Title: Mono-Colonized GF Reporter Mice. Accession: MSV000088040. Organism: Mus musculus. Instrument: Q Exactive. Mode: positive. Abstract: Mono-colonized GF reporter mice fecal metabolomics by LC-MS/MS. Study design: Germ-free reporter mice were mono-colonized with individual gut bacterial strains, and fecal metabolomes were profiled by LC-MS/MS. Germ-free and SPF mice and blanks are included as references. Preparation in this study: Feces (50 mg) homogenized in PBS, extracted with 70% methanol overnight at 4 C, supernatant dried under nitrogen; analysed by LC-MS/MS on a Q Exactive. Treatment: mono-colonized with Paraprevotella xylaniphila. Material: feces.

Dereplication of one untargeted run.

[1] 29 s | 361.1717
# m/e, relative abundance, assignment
201.1240, 999, C9H17N2O3+
86.0966, 830, C5H12N+
217.0821, 546, C8H13N2O5+
245.0769, 538, C9H13N2O6+
133.0611, 479, C4H9N2O3+
102.0551, 469, C4H8NO2+
72.0811, 438, C4H10N+
199.1083, 300, C9H15N2O3+
84.0446, 292, C4H6NO+
84.0809, 292, C5H10N+
130.0503, 258, C5H8NO3+
182.0454, 250, C8H8NO4+
70.0655, 246, C4H8N+
70.0291, 236, C3H4NO+
130.0866, 211, C6H12NO2+
88.0394, 199, C3H6NO2+
129.1026, 183, C6H13N2O+
87.0555, 170, C3H7N2O+
118.0864, 166, C5H12NO2+
116.0708, 159, C5H10NO2+
183.1132, 157, C9H15N2O2+
199.0720, 156, C8H11N2O4+
229.1183, 155, C10H17N2O4+
155.1181, 138, C8H15N2O+
184.0975, 137, C9H14NO3+
147.1131, 133, C6H15N2O2+
104.0530, 125, 
143.1182, 116, C7H15N2O+
159.0766, 114, C6H11N2O3+
175.1194, 112, C6H15N4O2+
56.0500, 108, C3H6N+
187.1083, 88, C8H15N2O3+
74.0239, 85, C2H4NO2+
268.0933, 79, C11H14N3O5+ (C3H11NO2 lost)
266.0739, 73, 
172.0606, 72, C7H10NO4+
-> Ion C14H25N4O7+, likely [M+H]+ of C14H24N4O7; structure open. Estimated probability 0.92.

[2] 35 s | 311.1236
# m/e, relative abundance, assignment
165.0548, 999, C9H9O3+
136.0761, 868, C8H10NO+
182.0815, 692, C9H12NO3+
70.0654, 502, 
213.1236, 493, 
84.0446, 314, C4H6NO+
123.0443, 201, C7H7O2+
147.0441, 189, C9H7O2+
311.1234, 163, C14H19N2O6+ (precursor)
180.0885, 159, 
130.0502, 143, C5H8NO3+
84.0808, 142, 
116.0708, 131, 
98.0602, 126, 
137.0795, 121, 
202.0867, 116, C12H12NO2+
166.0582, 109, 
294.0978, 108, C14H16NO6+ (NH3 lost)
195.1132, 103, 
214.1272, 102, 
126.0554, 92, 
114.1028, 81, 
119.0495, 81, C8H7O+
211.1057, 74, 
130.0866, 69, 
248.0919, 68, C13H14NO4+ (CH5NO2 lost)
183.0855, 61, 
247.1077, 50, 
120.0808, 50, 
248.9007, 43, 
-> Formula C14H18N2O6, ion [M+H]+. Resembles Glutamyltyrosine (NC(CCC(O)=NC(Cc1ccc(O)cc1)C(=O)O)C(=O)O) but not peak for peak; possibly an isomer. Alternative with the same formula: alpha-Glutamyl-Tyrosine (NC(CCC(=O)O)C(=O)NC(Cc1ccc(O)cc1)C(=O)O).

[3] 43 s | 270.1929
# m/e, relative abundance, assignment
270.1926, 999, C12H24N5O2+ (precursor)
211.1445, 765, C11H19N2O2+ (CH5N3 lost)
183.1501, 236, C10H19N2O+ (C2H5N3O lost)
253.1667, 147, C12H21N4O2+ (NH3 lost)
248.9006, 86, 
212.1480, 73, 
172.0762, 64, 
138.1034, 63, C7H12N3+
84.9602, 60, 
72.0812, 56, C4H10N+
110.0716, 55, C5H8N3+
174.9002, 52, 
70.0655, 50, C4H8N+
116.0708, 48, C5H10NO2+
196.0840, 44, 
128.1076, 44, C7H14NO+
84.0808, 43, C5H10N+
239.9075, 42, 
208.1505, 41, 
98.0603, 39, C5H8NO+
-> Ion C12H24N5O2+, likely [M+H]+ of C12H23N5O2; structure open. Estimated probability 0.93.
Chance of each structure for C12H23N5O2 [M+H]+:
cyclo(L-Leu-Arg), CC(C)CC1NC(=O)C(CCCNC(=N)N)NC1=O: 36%
CCC(C)C1NC(=O)C(CCCNC(=N)N)NC1=O (in silico): 8%
other: 56%

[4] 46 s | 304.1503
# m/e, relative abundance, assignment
86.0965, 999, C5H12N+
132.1021, 503, C6H14NO2+
90.9767, 299, 
143.1182, 258, C7H15N2O+
240.1344, 233, C11H18N3O3+ (CH2O2 + H2O lost)
145.0612, 231, C5H9N2O3+
173.0560, 225, C6H9N2O4+
84.0810, 225, C5H10N+
159.1129, 212, C7H15N2O2+
70.0291, 197, C3H4NO+
127.0506, 195, C5H7N2O2+
244.1738, 186, 
253.8810, 129, 
72.0811, 129, C4H10N+
87.0999, 119, 
189.1241, 118, C8H17N2O3+
133.0764, 104, C8H9N2+
172.0721, 104, C6H10N3O3+
226.8939, 100, 
70.0656, 95, C4H8N+
69.0702, 94, C5H9+
217.2322, 72, 
213.8855, 70, 
129.0549, 68, C6H9O3+
88.0394, 60, C3H6NO2+
137.9158, 59, 
99.1276, 55, 
74.0239, 55, C2H4NO2+
74.0404, 54, 
77.0741, 54, 
-> Ion C12H22N3O6+, likely [M+H]+ of C12H21N3O6; structure open. Estimated probability 0.98.
Chance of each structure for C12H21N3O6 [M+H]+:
Asp-Gly-Ile, CCC(C)C(NC(=O)CNC(=O)C(N)CC(=O)O)C(=O)O: 12%
Asp-Gly-Leu, CC(C)CC(NC(=O)CNC(=O)C(N)CC(=O)O)C(=O)O: 5%
Gly-Asp-Ile, CCC(C)C(NC(=O)C(CC(=O)O)NC(=O)CN)C(=O)O: 3%
other: 80%

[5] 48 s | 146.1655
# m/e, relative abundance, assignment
72.0811, 999, C4H10N+ (piece *CCCCN)
112.1122, 240, 
84.0809, 193, 
146.1655, 148, C7H20N3+ (precursor)
129.1389, 142, C7H17N2+ (NH3 lost)
84.0445, 113, 
75.0920, 81, C3H11N2+ (C4H9N lost)
100.1122, 76, C6H14N+ (CH6N2 lost)
86.0966, 72, C5H12N+ (C2H8N2 lost)
130.0866, 69, 
58.0657, 62, C3H8N+ (C4H12N2 lost)
73.0844, 59, 
130.0504, 46, 
-> Best structure, with high confidence: spermidine, NCCCCNCCCN (C7H19N3, [M+H]+). Estimated probability 0.91.
Chance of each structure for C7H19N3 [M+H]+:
spermidine, NCCCCNCCCN: 91%
other: 9%

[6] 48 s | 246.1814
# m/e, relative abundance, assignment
246.1814, 999, C11H24N3O3+ (precursor)
86.0965, 866, C5H12N+
201.1239, 588, C9H17N2O3+ (C2H7N lost)
229.1548, 419, C11H21N2O3+ (NH3 lost)
72.0811, 353, C4H10N+
132.1023, 340, C6H14NO2+
70.0291, 272, C3H4NO+
158.0812, 256, C7H12NO3+ (C4H12N2 lost)
112.1123, 179, C7H14N+
172.0970, 148, C8H14NO3+ (C3H10N2 lost)
84.0809, 136, C5H10N+
58.0656, 102, C3H8N+
155.1180, 97, C8H15N2O+ (C3H9NO2 lost)
129.1389, 95, C7H17N2+
146.1654, 91, C7H20N3+
74.0239, 79, C2H4NO2+
154.0864, 78, C8H12NO2+ (C3H12N2O lost)
230.1582, 68, 
202.1278, 65, 
88.0394, 54, C3H6NO2+
140.0710, 50, 
175.1079, 50, C7H15N2O3+ (C4H9N lost)
184.0974, 43, 
229.1183, 40, 
183.1134, 39, C9H15N2O2+ (C2H9NO lost)
-> Ion C11H24N3O3+, likely [M+H]+ of C11H23N3O3; structure open. Estimated probability 0.84.
Chance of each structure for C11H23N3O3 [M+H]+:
N8-succinylspermidine, NCCCNCCCCNC(=O)CCC(=O)O: 49%
other: 51%

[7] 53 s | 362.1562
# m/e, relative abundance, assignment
86.0965, 999, C5H12N+
185.0561, 591, C7H9N2O4+
88.0394, 554, C3H6NO2+
231.0614, 436, C8H11N2O6+
132.1022, 396, C6H14NO2+
158.0449, 364, C6H8NO4+
201.1239, 286, C9H17N2O3+
130.0501, 243, C5H8NO3+
70.0292, 224, C3H4NO+
203.0671, 182, C7H11N2O5+
157.0609, 149, C6H9N2O3+
298.1400, 147, C13H20N3O5+ (CH2O2 + H2O lost)
247.1285, 146, C10H19N2O5+
72.0811, 120, C4H10N+
84.0810, 111, C5H10N+
217.0821, 101, C8H13N2O5+
74.0239, 99, C2H4NO2+
133.1055, 89, 
159.0483, 85, 
189.1238, 69, C8H17N2O3+
159.0762, 66, C6H11N2O3+
155.1181, 64, C8H15N2O+
183.1131, 63, C9H15N2O2+
86.0351, 60, 
113.0712, 56, C5H9N2O+
96.8797, 50, 
123.9623, 48, 
263.2372, 46, 
60.0876, 44, 
83.9015, 42, 
-> Ion C14H24N3O8+, likely [M+H]+ of C14H23N3O8; structure open. Estimated probability 0.96.
Chance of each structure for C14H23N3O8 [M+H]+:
Asp-Asp-Ile, CCC(C)C(NC(=O)C(CC(=O)O)NC(=O)C(N)CC(=O)O)C(=O)O: 12%
Asp-Asp-Leu, CC(C)CC(NC(=O)C(CC(=O)O)NC(=O)C(N)CC(=O)O)C(=O)O: 11%
other: 77%

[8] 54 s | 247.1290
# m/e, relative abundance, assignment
86.0965, 999, C5H12N+
201.1239, 728, C9H17N2O3+ (CH2O2 lost)
132.1022, 501, C6H14NO2+
70.0291, 378, C3H4NO+
247.1284, 195, C10H19N2O5+ (precursor)
74.0240, 181, C2H4NO2+
229.1547, 151, 
72.0811, 150, C4H10N+
202.1274, 126, 
84.0809, 118, C5H10N+
158.0814, 80, C7H12NO3+ (C3H7NO2 lost)
88.0395, 78, C3H6NO2+
87.0999, 66, 
224.9263, 64, 
91.8893, 55, 
172.0968, 54, C8H14NO3+ (C2H5NO2 lost)
129.1391, 51, C7H17N2+
155.1181, 50, C8H15N2O+ (C2H4O4 lost)
130.0866, 47, C6H12NO2+
133.1057, 45, 
146.1660, 41, 
184.0973, 40, C9H14NO3+ (CH5NO2 lost)
-> Ion C10H19N2O5+, likely [M+H]+ of C10H18N2O5; structure open. Estimated probability 0.95.
Chance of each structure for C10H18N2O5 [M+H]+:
beta-Aspartylleucine, CC(C)CC(NC(=O)CC(N)C(=O)O)C(=O)O: 43%
Asp-Ile, CCC(C)C(NC(=O)C(N)CC(=O)O)C(=O)O: 3%
other: 54%

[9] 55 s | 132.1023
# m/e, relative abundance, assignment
86.0965, 999, C5H12N+ (CH2O2 lost)
72.9374, 319, 
113.9639, 212, 
90.9477, 80, 
72.0811, 64, C4H10N+ (C2H4O2 lost)
87.0999, 58, 
90.9033, 53, 
122.0195, 49, 
69.0702, 49, C5H9+ (CH5NO2 lost)
74.0240, 40, C2H4NO2+ (C4H10 lost)
-> Ion formula C6H14NO2+; adduct and structure open. May be an in-source fragment. Estimated probability 1.00.

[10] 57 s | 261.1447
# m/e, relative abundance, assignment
86.0965, 999, C5H12N+
132.1023, 713, C6H14NO2+
84.0445, 335, C4H6NO+
130.0503, 224, C5H8NO3+
198.1133, 156, C10H16NO3+ (CH5NO2 lost)
261.1448, 133, C11H21N2O5+ (precursor)
147.1131, 110, 
244.1183, 107, C11H18NO5+ (NH3 lost)
84.0809, 106, 
129.1026, 97, 
130.0867, 91, 
87.0999, 57, 
133.1057, 54, 
102.0552, 52, C4H8NO2+
-> gamma-Glutamylleucine, C11H20N2O5, [M+H]+, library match (level 2). SMILES CC(C)CC(N=C(O)CCC(N)C(=O)O)C(=O)O No standard was run, so an isomer is possible.

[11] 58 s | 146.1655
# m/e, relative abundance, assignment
72.0811, 999, C4H10N+ (piece *CCCCN)
112.1123, 248, 
129.1389, 147, C7H17N2+ (NH3 lost)
146.1655, 134, C7H20N3+ (precursor)
84.0809, 100, 
100.1121, 83, 
75.0919, 82, C3H11N2+ (C4H9N lost)
84.0445, 57, 
128.0195, 47, 
58.0656, 45, C3H8N+ (C4H12N2 lost)
73.0844, 44, 
-> C7H19N3, seen as [M+H]+. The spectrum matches spermidine, NCCCCNCCCN (MSI level 2).

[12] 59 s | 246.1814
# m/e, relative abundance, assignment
246.1816, 999, C11H24N3O3+ (precursor)
86.0966, 965, C5H12N+
201.1239, 665, C9H17N2O3+ (C2H7N lost)
132.1023, 426, C6H14NO2+
229.1550, 409, C11H21N2O3+ (NH3 lost)
70.0291, 311, C3H4NO+
72.0811, 266, C4H10N+
112.1123, 244, C7H14N+
158.0815, 183, C7H12NO3+ (C4H12N2 lost)
74.0240, 182, C2H4NO2+
84.0810, 177, C5H10N+
129.1390, 150, C7H17N2+
172.0969, 143, C8H14NO3+ (C3H10N2 lost)
224.9275, 118, 
58.0657, 107, C3H8N+
124.0874, 105, C6H10N3+
188.0708, 102, 
88.0396, 93, C3H6NO2+
70.0655, 90, C4H8N+
202.1277, 84, 
154.0865, 82, C8H12NO2+ (C3H12N2O lost)
146.1656, 73, C7H20N3+
100.0756, 68, C5H10NO+
116.0866, 64, 
146.0603, 59, 
100.0397, 57, C4H6NO2+
155.1177, 56, C8H15N2O+ (C3H9NO2 lost)
231.7950, 53, 
69.9774, 49, 
60.0312, 45, 
56.0788, 44, 
-> Ion C11H24N3O3+, likely [M+H]+ of C11H23N3O3; structure open. Estimated probability 0.84.
Chance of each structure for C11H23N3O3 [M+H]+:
N8-succinylspermidine, NCCCNCCCCNC(=O)CCC(=O)O: 49%
other: 51%

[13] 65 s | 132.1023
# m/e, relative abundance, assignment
86.0966, 999, C5H12N+ (CH2O2 lost)
72.9375, 381, 
113.9639, 281, 
90.9477, 133, 
72.0811, 89, C4H10N+ (C2H4O2 lost)
87.0999, 86, 
122.0195, 75, 
90.9033, 67, 
69.0702, 54, C5H9+ (CH5NO2 lost)
114.0917, 53, C6H12NO+ (H2O lost)
132.1022, 45, C6H14NO2+ (precursor)
-> Ion C6H14NO2+, likely [M+H]+ of C6H13NO2; structure open. Estimated probability 0.98.
Chance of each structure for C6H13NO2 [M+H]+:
Leucine, CC(C)CC(N)C(=O)O: 29%
Isoleucine, CCC(C)C(N)C(=O)O: 12%
Norleucine, CCCCC(N)C(=O)O: 5%
other: 54%

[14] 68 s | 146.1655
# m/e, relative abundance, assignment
72.0811, 999, C4H10N+ (piece *CCCCN)
112.1123, 260, 
129.1390, 154, C7H17N2+ (NH3 lost)
146.1655, 146, C7H20N3+ (precursor)
84.0809, 84, 
75.0920, 76, C3H11N2+ (C4H9N lost)
58.0656, 59, C3H8N+ (C4H12N2 lost)
100.1122, 51, 
118.0653, 51, 
-> [M+H]+, C7H19N3, NCCCCNCCCN, spermidine [level 2]

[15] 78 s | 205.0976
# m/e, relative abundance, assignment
188.0710, 999, C11H10NO2+ (NH3 lost)
146.0603, 813, C9H8NO+ (C2H5NO lost)
189.0743, 127, 
144.0811, 123, C10H10N+ (CH3NO2 lost)
147.0637, 93, 
118.0653, 91, C8H8N+ (C3H5NO2 lost)
159.0917, 88, C10H11N2+ (CH2O2 lost)
132.0811, 55, C9H10N+ (C2H3NO2 lost)
-> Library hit: Tryptophan; C11H12N2O2; [M+H]+; NC(Cc1c[nH]c2ccccc12)C(=O)O. Ambiguous: O=C(O)CNCc1c[nH]c2ccccc12 fits too.

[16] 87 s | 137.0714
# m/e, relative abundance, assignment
137.0714, 999, C7H9N2O+ (precursor)
95.0605, 434, C5H7N2+ (C2H2O lost)
96.0444, 183, C5H6NO+ (C2H3N lost)
128.9510, 178, 
91.0544, 132, 
81.0702, 131, C6H9+ (CN2O lost)
110.0603, 99, C6H8NO+ (HCN lost)
113.9641, 95, 
82.0654, 92, C5H8N+ (C2HNO lost)
55.9349, 92, 
120.0448, 83, C7H6NO+ (NH3 lost)
111.0555, 63, C5H7N2O+ (C2H2 lost)
93.0701, 52, 
109.0650, 50, 
67.0547, 48, C5H7+ (C2H2N2O lost)
110.0965, 44, 
131.9747, 43, 
109.0760, 43, C6H9N2+ (CO lost)
126.0561, 40, 
57.0365, 36, 
72.9374, 36, 
80.0493, 34, C5H6N+ (C2H3NO lost)
70.9582, 34, 
65.0510, 30, 
-> Ion formula C7H9N2O+; adduct and structure open. Estimated probability 0.91.

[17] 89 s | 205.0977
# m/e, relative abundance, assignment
188.0711, 999, C11H10NO2+ (NH3 lost)
146.0604, 961, C9H8NO+ (C2H5NO lost)
144.0812, 118, C10H10N+ (CH3NO2 lost)
147.0637, 115, 
189.0746, 111, 
116.0533, 72, 
90.9768, 70, 
159.0920, 69, C10H11N2+ (CH2O2 lost)
118.0653, 52, C8H8N+ (C3H5NO2 lost)
132.0812, 47, C9H10N+ (C2H3NO2 lost)
84.0810, 44, 
178.0504, 43, 
80.9482, 40, 
-> Level 2: Tryptophan | C11H12N2O2 | [M+H]+ | NC(Cc1c[nH]c2ccccc12)C(=O)O Could also be O=C(O)CNCc1c[nH]c2ccccc12.

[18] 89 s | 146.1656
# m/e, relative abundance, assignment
72.0811, 999, C4H10N+ (piece *CCCCN)
112.1123, 253, 
129.1389, 144, C7H17N2+ (NH3 lost)
146.1655, 138, C7H20N3+ (precursor)
75.0920, 71, C3H11N2+ (C4H9N lost)
58.0657, 61, C3H8N+ (C4H12N2 lost)
84.0809, 48, 
100.1122, 47, 
73.0844, 41, 
-> [M+H]+ of spermidine (C7H19N3); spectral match. NCCCCNCCCN
